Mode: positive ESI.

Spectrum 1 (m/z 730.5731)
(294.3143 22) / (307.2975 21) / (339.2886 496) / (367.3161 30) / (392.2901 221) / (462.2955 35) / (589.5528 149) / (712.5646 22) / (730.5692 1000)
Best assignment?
[M+H]+ of C41H80NO7P. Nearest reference: PE O-36:2; the fit is partial. Only the total of carbons and double bonds is known. Elutes at 7.8 min.
Annotated peaks: 730.5692 C41H81NO7P+ precursor | 712.5646 C41H79NO6P+ (H2O lost) | 589.5528 C39H73O3+ | 462.2955 C23H45NO6P+ | 392.2901 C24H40O4+• | 339.2886 C21H39O3+ | 294.3143 C20H40N+

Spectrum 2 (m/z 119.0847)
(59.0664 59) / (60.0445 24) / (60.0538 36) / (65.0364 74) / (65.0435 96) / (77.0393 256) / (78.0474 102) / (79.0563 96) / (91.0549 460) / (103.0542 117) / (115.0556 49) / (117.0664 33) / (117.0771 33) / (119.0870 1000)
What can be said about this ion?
Ion formula C9H11+; adduct and structure open. Likely class: Benzene and substituted derivatives. Confidence 1.00. Elutes at 0.7 min.
Annotated peaks: 119.0870 C9H11+ precursor | 103.0542 C8H7+ (CH4 lost) | 91.0549 C7H7+ (C2H4 lost) | 78.0474 C6H6+• | 77.0393 C6H5+ (C3H6 lost)

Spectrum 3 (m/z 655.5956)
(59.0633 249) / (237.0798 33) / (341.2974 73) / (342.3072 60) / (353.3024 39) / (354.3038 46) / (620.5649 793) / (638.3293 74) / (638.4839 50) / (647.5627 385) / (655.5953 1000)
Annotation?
Ion formula C39H79N2O5+; adduct and structure open. Another ion of the same compound would help confirm this. Confidence 0.96. Elutes at 8.9 min.
Annotated peaks: 655.5953 C39H79N2O5+ precursor | 620.5649 C39H74NO4+ (H2O + NH3 lost) | 341.2974 C23H37N2+

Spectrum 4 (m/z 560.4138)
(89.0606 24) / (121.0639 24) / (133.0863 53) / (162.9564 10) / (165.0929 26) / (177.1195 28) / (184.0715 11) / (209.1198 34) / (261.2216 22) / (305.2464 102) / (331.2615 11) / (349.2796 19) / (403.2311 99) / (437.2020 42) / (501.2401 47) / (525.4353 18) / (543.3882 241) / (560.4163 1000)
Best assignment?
Likely formula C30H54O8 ([M+NH4]+, ion C30H58NO8+). Confidence 0.93. Elutes at 1.7 min.
Annotated peaks: 560.4163 C30H58NO8+ precursor | 543.3882 C30H55O8+ (NH3 lost) | 403.2311 C20H35O8+ | 305.2464 C20H33O2+ | 261.2216 C18H29O+ | 209.1198 C15H15N+• | 121.0639 C8H9O+
Ranked candidates for C30H54O8 [M+NH4]+: CCCCCCCCCCc1ccc(OCCOCCOCCOCCOCCOCCOCCO)cc1 (in silico) (0.11) | CCCCCCCC(C)(C)c1ccc(OCCOCCOCCOCCOCCOCCOCCO)cc1 (in silico) (0.04) | something else (0.85)

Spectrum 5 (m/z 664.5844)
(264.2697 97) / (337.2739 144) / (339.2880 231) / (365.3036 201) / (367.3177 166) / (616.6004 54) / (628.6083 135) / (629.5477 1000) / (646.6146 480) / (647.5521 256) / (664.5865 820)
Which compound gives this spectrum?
Ion formula C41H78NO5+; adduct and structure open. Likely class: Glycerolipids. Confidence 1.00. Elutes at 8.3 min.
Annotated peaks: 664.5865 C41H78NO5+ precursor | 629.5477 C41H73O4+ (H2O + NH3 lost) | 365.3036 C23H41O3+ | 339.2880 C21H39O3+ | 337.2739 C21H37O3+ | 264.2697 C18H34N+

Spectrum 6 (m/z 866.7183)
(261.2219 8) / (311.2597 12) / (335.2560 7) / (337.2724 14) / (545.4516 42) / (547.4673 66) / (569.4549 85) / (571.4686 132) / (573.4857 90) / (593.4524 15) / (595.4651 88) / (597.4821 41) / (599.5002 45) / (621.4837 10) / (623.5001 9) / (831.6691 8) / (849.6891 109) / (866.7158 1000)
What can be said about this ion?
Formula only (level 4): ion C55H96NO6+; adduct uncertain. Elutes at 9.7 min.
Annotated peaks: 866.7158 C55H96NO6+ precursor | 623.5001 C41H67O4+ | 599.5002 C39H67O4+ | 595.4651 C38H61NO4+• | 573.4857 C37H65O4+ | 569.4549 C37H61O4+ | 337.2724 C21H37O3+ | 311.2597 C19H35O3+ | 261.2219 C18H29O+

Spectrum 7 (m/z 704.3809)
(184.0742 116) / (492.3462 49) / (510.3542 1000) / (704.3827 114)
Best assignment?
Best formula C44H50FN3O4 as [M+H]+; not identified further. Elutes at 2.1 min.
Annotated peaks: 704.3827 C44H51FN3O4+ precursor | 510.3542 C36H45FN+ | 184.0742 C4H11FN3O4+

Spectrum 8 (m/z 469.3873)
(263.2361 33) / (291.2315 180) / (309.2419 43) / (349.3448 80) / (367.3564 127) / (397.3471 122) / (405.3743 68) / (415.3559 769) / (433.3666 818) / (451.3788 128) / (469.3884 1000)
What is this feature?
Likely formula C28H52O5 ([M+H]+, ion C28H53O5+). Confidence 0.86. Elutes at 1.6 min.
Annotated peaks: 469.3884 C28H53O5+ precursor | 451.3788 C28H51O4+ (H2O lost) | 433.3666 C28H49O3+ (2 H2O lost) | 415.3559 C28H47O2+ (3 H2O lost) | 405.3743 C27H49O2+ (CH2O2 + H2O lost) | 397.3471 C28H45O+ (H8O4 lost) | 367.3564 C24H47O2+ | 349.3448 C24H45O+ | 309.2419 C19H33O3+ | 263.2361 C18H31O+

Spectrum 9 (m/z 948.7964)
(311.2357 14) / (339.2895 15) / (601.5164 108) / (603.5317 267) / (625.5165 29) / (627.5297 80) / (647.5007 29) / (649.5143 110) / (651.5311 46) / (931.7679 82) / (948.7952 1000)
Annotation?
Ion formula C61H106NO6+; adduct and structure open. Confidence 1.00. Elutes at 10.4 min.
Annotated peaks: 948.7952 C61H106NO6+ precursor | 651.5311 C43H71O4+ | 647.5007 C43H67O4+ | 625.5165 C41H69O4+ | 603.5317 C39H71O4+ | 601.5164 C39H69O4+ | 339.2895 C21H39O3+ | 311.2357 C22H31O+

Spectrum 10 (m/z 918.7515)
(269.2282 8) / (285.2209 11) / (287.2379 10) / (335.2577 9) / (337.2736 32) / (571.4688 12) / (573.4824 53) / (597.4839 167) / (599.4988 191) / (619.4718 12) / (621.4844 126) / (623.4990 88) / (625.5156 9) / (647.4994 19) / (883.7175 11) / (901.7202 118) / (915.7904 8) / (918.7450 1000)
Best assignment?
Formula only (level 4): ion C59H100NO6+; adduct uncertain. Elutes at 9.9 min.
Annotated peaks: 883.7175 C59H95O5+ (H2O + NH3 lost) | 625.5156 C41H69O4+ | 621.4844 C41H65O4+ | 619.4718 C41H63O4+ | 337.2736 C21H37O3+ | 335.2577 C21H35O3+ | 287.2379 C20H31O+ | 285.2209 C20H29O+ | 269.2282 C20H29+

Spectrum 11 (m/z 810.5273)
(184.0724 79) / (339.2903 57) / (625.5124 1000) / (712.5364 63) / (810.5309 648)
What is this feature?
Ion formula C44H77NO10P+; adduct and structure open. Confidence 0.97. Elutes at 5.6 min.
Annotated peaks: 810.5309 C44H77NO10P+ precursor | 339.2903 C21H39O3+ | 184.0724 C5H15NO4P+

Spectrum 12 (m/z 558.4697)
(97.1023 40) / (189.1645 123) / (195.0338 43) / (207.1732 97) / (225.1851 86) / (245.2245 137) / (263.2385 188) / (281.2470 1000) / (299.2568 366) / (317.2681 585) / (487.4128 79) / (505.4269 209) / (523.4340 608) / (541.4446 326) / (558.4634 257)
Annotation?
Ion formula probably C32H64NO6+. Confidence 0.89. Elutes at 1.9 min.
Annotated peaks: 541.4446 C32H61O6+ (NH3 lost) | 523.4340 C32H59O5+ (H2O + NH3 lost) | 505.4269 C32H57O4+ (2 H2O + NH3 lost) | 487.4128 C32H55O3+ (H9NO3 lost) | 317.2681 C18H37O4+ | 299.2568 C18H35O3+ | 281.2470 C18H33O2+ | 263.2385 C18H31O+ | 225.1851 C14H25O2+ | 207.1732 C14H23O+ | 189.1645 C14H21+ | 97.1023 C7H13+

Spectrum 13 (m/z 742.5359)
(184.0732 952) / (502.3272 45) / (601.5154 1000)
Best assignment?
Ion formula C41H77NO8P+; adduct and structure open. Likely class: Glycerophospholipids. Confidence 0.98. Elutes at 6.6 min.
Annotated peaks: 502.3272 C26H49NO6P+ | 184.0732 C5H15NO4P+

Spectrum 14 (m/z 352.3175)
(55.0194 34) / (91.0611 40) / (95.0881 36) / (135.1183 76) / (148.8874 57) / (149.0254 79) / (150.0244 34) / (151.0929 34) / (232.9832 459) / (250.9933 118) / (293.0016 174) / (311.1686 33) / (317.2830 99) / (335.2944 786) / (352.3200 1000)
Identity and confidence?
Ion formula C22H42NO2+; adduct and structure open. Confidence 1.00. Elutes at 2.5 min.
Annotated peaks: 352.3200 C22H42NO2+ precursor | 335.2944 C22H39O2+ (NH3 lost) | 317.2830 C22H37O+ (H2O + NH3 lost)

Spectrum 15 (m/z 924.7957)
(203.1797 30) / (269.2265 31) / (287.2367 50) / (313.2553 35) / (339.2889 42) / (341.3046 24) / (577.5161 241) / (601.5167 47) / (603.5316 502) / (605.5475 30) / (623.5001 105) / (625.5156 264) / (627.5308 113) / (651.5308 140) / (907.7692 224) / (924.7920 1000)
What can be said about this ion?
Level 4: C59H106NO6+. Elutes at 10.5 min.
Annotated peaks: 625.5156 C41H69O4+ | 623.5001 C41H67O4+ | 605.5475 C39H73O4+ | 603.5316 C39H71O4+ | 601.5167 C39H69O4+ | 577.5161 C37H69O4+ | 341.3046 C21H41O3+ | 339.2889 C21H39O3+ | 313.2553 C22H33O+ | 287.2367 C20H31O+ | 269.2265 C20H29+ | 203.1797 C15H23+

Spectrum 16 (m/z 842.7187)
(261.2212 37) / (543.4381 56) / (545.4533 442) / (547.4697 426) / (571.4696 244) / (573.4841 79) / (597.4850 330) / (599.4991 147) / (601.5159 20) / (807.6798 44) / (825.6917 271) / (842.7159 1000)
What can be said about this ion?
The ion is best explained as C53H96NO6+. Elutes at 9.8 min.
Annotated peaks: 842.7159 C53H96NO6+ precursor | 601.5159 C39H69O4+ | 597.4850 C39H65O4+ | 571.4696 C37H63O4+ | 547.4697 C35H63O4+ | 543.4381 C35H59O4+ | 261.2212 C18H29O+

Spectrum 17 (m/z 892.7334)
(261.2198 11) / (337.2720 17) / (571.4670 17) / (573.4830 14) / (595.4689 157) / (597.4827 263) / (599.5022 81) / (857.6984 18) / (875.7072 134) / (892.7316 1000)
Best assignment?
Precursor ion composition C57H98NO6+; no structure assigned. Elutes at 9.7 min.
Annotated peaks: 892.7316 C57H98NO6+ precursor | 857.6984 C57H93O5+ (H2O + NH3 lost) | 599.5022 C39H67O4+ | 595.4689 C39H63O4+ | 337.2720 C21H37O3+ | 261.2198 C18H29O+

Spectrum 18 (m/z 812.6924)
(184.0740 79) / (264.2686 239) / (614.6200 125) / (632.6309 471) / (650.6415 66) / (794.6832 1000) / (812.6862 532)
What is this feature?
[M+H]+ of C48H93NO8. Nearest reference: HexCer 18:1;O2/24:0; the fit is partial. Elutes at 8.5 min.
Annotated peaks: 794.6832 C48H92NO7+ (H2O lost) | 632.6309 C42H82NO2+ | 264.2686 C18H34N+

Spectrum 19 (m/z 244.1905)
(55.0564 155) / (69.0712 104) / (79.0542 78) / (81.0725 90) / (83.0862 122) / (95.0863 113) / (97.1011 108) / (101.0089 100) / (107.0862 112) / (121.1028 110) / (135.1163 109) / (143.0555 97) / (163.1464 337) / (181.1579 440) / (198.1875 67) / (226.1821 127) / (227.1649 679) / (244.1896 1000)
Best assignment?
Ion formula C13H26NO3+; adduct and structure open. Confidence 1.00. Elutes at 3.4 min.
Annotated peaks: 244.1896 C13H26NO3+ precursor | 227.1649 C13H23O3+ (NH3 lost) | 226.1821 C13H24NO2+ (H2O lost) | 181.1579 C12H21O+ (CH5NO2 lost) | 135.1163 C10H15+ | 107.0862 C8H11+ | 97.1011 C7H13+ | 95.0863 C7H11+ | 83.0862 C6H11+ | 79.0542 C6H7+
Ranked candidates for C13H25NO3 [M+H]+: 13-amino-13-oxotridecanoic acid, NC(=O)CCCCCCCCCCCC(=O)O (in silico) (0.11) | something else (0.89)

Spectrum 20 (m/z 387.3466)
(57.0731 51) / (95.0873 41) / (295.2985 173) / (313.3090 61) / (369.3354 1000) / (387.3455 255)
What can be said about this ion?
Ion formula C23H47O4+; adduct and structure open. Confidence 1.00. Elutes at 4.7 min.
Annotated peaks: 387.3455 C23H47O4+ precursor | 369.3354 C23H45O3+ (H2O lost) | 313.3090 C20H41O2+ (C3H6O2 lost) | 295.2985 C20H39O+ (C3H8O3 lost)

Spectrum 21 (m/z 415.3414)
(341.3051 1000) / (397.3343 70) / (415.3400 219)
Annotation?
Likely formula C24H46O5 ([M+H]+, ion C24H47O5+). Confidence 0.97. Elutes at 4.5 min.
Annotated peaks: 415.3400 C24H47O5+ precursor | 397.3343 C24H45O4+ (H2O lost) | 341.3051 C21H41O3+ (C3H6O2 lost)

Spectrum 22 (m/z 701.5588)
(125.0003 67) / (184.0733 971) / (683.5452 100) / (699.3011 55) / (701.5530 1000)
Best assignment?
[M+H]+ of SM 34:2;O2, C39H77N2O6P (rule-based lipid annotation). Elutes at 5.4 min.
Annotated peaks: 701.5530 C39H78N2O6P+ precursor | 683.5452 C39H76N2O5P+ (H2O lost) | 184.0733 C5H15NO4P+ | 125.0003 C2H6O4P+

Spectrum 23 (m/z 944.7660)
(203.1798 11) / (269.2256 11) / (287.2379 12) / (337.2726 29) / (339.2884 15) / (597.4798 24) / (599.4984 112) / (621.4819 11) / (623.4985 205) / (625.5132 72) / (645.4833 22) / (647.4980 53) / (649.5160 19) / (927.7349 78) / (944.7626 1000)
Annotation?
Level 4: C61H102NO6+. Elutes at 10.0 min.
Annotated peaks: 944.7626 C61H102NO6+ precursor | 649.5160 C43H69O4+ | 597.4798 C38H63NO4+• | 339.2884 C21H39O3+ | 337.2726 C21H37O3+ | 287.2379 C20H31O+ | 269.2256 C20H29+ | 203.1798 C15H23+

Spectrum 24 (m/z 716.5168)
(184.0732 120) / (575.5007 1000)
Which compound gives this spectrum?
Ion formula C39H75NO8P+; adduct and structure open. Likely class: Glycerophospholipids. Confidence 0.99. Elutes at 6.5 min.
Annotated peaks: 575.5007 C37H67O4+ | 184.0732 C5H15NO4P+

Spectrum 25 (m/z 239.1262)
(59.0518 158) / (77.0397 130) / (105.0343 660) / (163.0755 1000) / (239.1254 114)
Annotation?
Likely formula C13H18O4 ([M+H]+, ion C13H19O4+). Confidence 0.97. Elutes at 0.6 min.
Annotated peaks: 239.1254 C13H19O4+ precursor | 163.0755 C10H11O2+ (C3H8O2 lost) | 105.0343 C7H5O+ | 77.0397 C6H5+
Ranked candidates for C13H18O4 [M+H]+: 1-(2-hydroxypropoxy)propan-2-yl benzoate, CC(O)COCC(C)OC(=O)c1ccccc1 (0.30) | 3-(3-hydroxypropoxy)propyl benzoate, O=C(OCCCOCCCO)c1ccccc1 (0.12) | 2-(2-hydroxypropoxy)propyl benzoate, CC(O)COC(C)COC(=O)c1ccccc1 (0.06) | 1-(1-hydroxypropan-2-yloxy)propan-2-yl benzoate, CC(CO)OCC(C)OC(=O)c1ccccc1 (0.06) | 2-(1-hydroxypropan-2-yloxy)propyl benzoate, CC(CO)OC(C)COC(=O)c1ccccc1 (0.03) | something else (0.43)

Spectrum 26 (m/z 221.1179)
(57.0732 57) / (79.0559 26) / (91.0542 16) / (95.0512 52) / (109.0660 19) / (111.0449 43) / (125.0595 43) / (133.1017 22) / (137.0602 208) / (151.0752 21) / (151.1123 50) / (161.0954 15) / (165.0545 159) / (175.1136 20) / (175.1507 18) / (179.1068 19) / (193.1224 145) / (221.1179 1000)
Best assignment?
Ion formula C13H17O3+; adduct and structure open. Confidence 1.00. Elutes at 0.9 min.
Annotated peaks: 221.1179 C13H17O3+ precursor | 193.1224 C12H17O2+ (CO lost) | 179.1068 C11H15O2+ (C2H2O lost) | 165.0545 C9H9O3+ (C4H8 lost) | 161.0954 C11H13O+ (C2H4O2 lost) | 151.1123 C10H15O+ (C3H2O2 lost) | 151.0752 C9H11O2+ (C4H6O lost) | 137.0602 C8H9O2+ (C5H8O lost) | 133.1017 C10H13+ (C3H4O3 lost) | 125.0595 C7H9O2+ (C6H8O lost) | 111.0449 C6H7O2+ | 109.0660 C7H9O+ | 91.0542 C7H7+

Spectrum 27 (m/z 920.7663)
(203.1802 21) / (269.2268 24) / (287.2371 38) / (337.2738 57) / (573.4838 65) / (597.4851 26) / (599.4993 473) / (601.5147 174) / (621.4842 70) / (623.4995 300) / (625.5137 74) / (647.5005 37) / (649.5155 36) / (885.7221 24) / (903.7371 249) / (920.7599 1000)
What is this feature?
Level 4: C59H102NO6+. Elutes at 10.0 min.
Annotated peaks: 649.5155 C43H69O4+ | 647.5005 C43H67O4+ | 621.4842 C41H65O4+ | 597.4851 C39H65O4+ | 337.2738 C21H37O3+ | 287.2371 C20H31O+ | 269.2268 C20H29+ | 203.1802 C15H23+

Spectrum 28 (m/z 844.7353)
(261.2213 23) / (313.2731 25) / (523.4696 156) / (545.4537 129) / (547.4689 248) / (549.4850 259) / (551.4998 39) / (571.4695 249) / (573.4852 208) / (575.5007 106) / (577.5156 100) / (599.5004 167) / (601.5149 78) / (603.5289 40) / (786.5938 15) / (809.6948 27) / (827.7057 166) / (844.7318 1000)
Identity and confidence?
Precursor ion composition C53H98NO6+; no structure assigned. Elutes at 10.1 min.
Annotated peaks: 844.7318 C53H98NO6+ precursor | 599.5004 C39H67O4+ | 575.5007 C37H67O4+ | 573.4852 C37H65O4+ | 571.4695 C37H63O4+ | 549.4850 C35H65O4+ | 545.4537 C35H61O4+ | 523.4696 C33H63O4+ | 313.2731 C19H37O3+ | 261.2213 C18H29O+

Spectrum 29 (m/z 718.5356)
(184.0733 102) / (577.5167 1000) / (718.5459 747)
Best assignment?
Ion formula C39H77NO8P+; adduct and structure open. Confidence 0.99. Elutes at 6.9 min.
Annotated peaks: 718.5459 C39H77NO8P+ precursor | 577.5167 C37H69O4+ | 184.0733 C5H15NO4P+

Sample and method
Sample origin: Homo sapiens
Clinical group: healthy control
Material: fasted plasma
Method: positive mode QTOF
Dataset: Metabolomics Workbench ST000664 - GNPS - Nutritional Psychiatric Illness Studies
Keywords: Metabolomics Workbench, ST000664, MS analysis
